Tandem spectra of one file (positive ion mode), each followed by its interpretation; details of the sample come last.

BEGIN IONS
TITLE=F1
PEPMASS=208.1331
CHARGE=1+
58.0659 13 C3H8N+
60.0816 8 C3H10N+
92.0135 6
107.0494 14 C7H7O+
149.0598 100 C9H9O2+ (loss of C3H9N)
208.1330 80 precursor
END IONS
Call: Ion formula C12H18NO2+; adduct and structure open. (p = 0.99). Retention time: 2.3 min.

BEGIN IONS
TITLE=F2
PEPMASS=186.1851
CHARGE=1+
57.0708 9 C4H9+
88.0764 12 C4H10NO+ (loss of C7H14)
102.0915 9 C5H12NO+ (loss of C6H12)
112.9557 7
186.1851 100 precursor
END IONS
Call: Ion C11H24NO+, likely [M+H]+ of C11H23NO; structure open. (p = 0.94). Retention time: 28.6 min.

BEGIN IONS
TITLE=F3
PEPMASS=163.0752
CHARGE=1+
105.0339 100 C7H5O+ (loss of C3H6O)
112.9672 5
130.9772 8
132.9245 8
134.9626 11
163.0751 32 precursor
END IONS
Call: Ion C10H11O2+, likely [M+H]+ of C10H10O2; structure open. (p = 0.97). Retention time: 33.7 min.
Chance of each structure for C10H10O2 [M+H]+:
Allyl benzoate, C=CCOC(=O)c1ccccc1, p=32%
Benzoylacetone, CC(=O)CC(=O)c1ccccc1, p=8%
1-hexa-1,3,5-triynoxybutan-2-ol, C#CC#CC#COCC(O)CC, p=7%
other, p=53%

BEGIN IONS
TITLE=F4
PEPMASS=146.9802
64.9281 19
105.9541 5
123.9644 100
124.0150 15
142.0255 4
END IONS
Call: No confident match or formula. Retention time: 37.4 min.

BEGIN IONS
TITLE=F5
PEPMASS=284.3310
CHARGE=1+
51.0480 4
56.9656 8
57.0708 21 C4H9+
70.1035 4
71.0861 18 C5H11+
85.1017 10 C6H13+
92.0618 5
135.0865 4
154.8729 4
160.1602 5
213.1167 5
233.1419 7
284.3304 100 precursor
END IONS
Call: Ion formula C19H42N+; adduct and structure open. Likely class: Organonitrogen compounds. (p = 0.93). Retention time: 37.4 min.

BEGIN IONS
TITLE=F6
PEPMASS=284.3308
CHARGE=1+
57.0707 11 C4H9+
60.0815 9 C3H10N+
71.0865 9 C5H11+
92.0131 10
220.8185 6
233.1424 10
284.3305 100 precursor
END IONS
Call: Ion formula C19H42N+; adduct and structure open. Likely class: Organonitrogen compounds. (p = 1.00). Retention time: 38.0 min.

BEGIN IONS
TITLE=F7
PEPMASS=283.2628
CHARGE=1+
55.0551 53 C4H7+
57.0707 78 C4H9+
67.0550 25 C5H7+
69.0706 100 C5H9+
70.0741 30
71.0866 39 C5H11+
81.0705 46 C6H9+
83.0862 79 C6H11+
95.0861 60 C7H11+
97.0652 31 C6H9O+
97.1017 41 C7H13+
98.1051 29
109.1013 32 C8H13+
111.1174 35 C8H15+
135.1170 30 C10H15+
150.1358 29
248.2456 51
266.2556 65
END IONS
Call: Ion formula C18H35O2+; adduct and structure open. (p = 1.00). Retention time: 43.5 min.

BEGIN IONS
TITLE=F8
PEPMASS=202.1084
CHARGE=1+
120.0557 9 C6H6N3+ (loss of C4H6N2)
161.0819 100 C8H9N4+ (loss of C2H3N)
179.0924 11
202.1084 14 precursor
END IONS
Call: Ion formula C10H12N5+; adduct and structure open. (p = 0.99). Retention time: 54.8 min.

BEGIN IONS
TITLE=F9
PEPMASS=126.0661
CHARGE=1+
69.0456 7 C3H5N2+ (loss of C2H3NO)
84.0562 100 C3H6N3+ (loss of C2H2O)
97.0764 7
111.0556 24
126.0662 23 precursor
END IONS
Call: Ion C5H8N3O+, likely [M+H]+ of C5H7N3O; structure open. (p = 0.91). Retention time: 54.9 min.

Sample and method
MS platform: Q Exactive
Study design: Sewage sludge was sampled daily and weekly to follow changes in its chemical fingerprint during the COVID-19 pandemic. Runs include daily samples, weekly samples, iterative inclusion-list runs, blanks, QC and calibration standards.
This injection: run type: blank; method: iterative inclusion list acquisition
Data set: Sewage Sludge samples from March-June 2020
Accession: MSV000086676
